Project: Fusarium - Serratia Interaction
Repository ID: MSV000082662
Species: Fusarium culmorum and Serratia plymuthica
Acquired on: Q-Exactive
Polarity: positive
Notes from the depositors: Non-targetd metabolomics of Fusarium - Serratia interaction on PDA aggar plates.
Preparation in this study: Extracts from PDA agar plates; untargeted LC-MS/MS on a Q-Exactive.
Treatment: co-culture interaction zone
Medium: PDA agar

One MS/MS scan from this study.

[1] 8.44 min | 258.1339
# above 40% of base peak
258.134 [precursor]
# 10-40%
122.060 [C7H8NO+]; 170.045 [C7H8NO4+]; 212.128 [C11H18NO3+]
# below 10%
85.029 [C4H5O2+]; 95.966; 96.081 [C6H10N+]; 127.039 [C6H7O3+]; 128.071 [C6H10NO2+]; 142.086 [C7H12NO2+]; 143.812; 147.048; 156.066 [C7H10NO3+]; 226.108 [C11H16NO4+]; 230.084; 230.119; 244.967
ID: Tentative composition C12H20NO5+.
Structure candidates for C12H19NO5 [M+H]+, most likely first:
- 0.11 1-O-tert-butyl 4-O-methyl 3-oxopiperidine-1,4-dicarboxylate, COC(=O)C1CCN(C(=O)OC(C)(C)C)CC1=O
- 0.03 COC(=O)CC1(C(=O)OC(C)(C)C)CNC(=O)C1
- 0.86 not listed
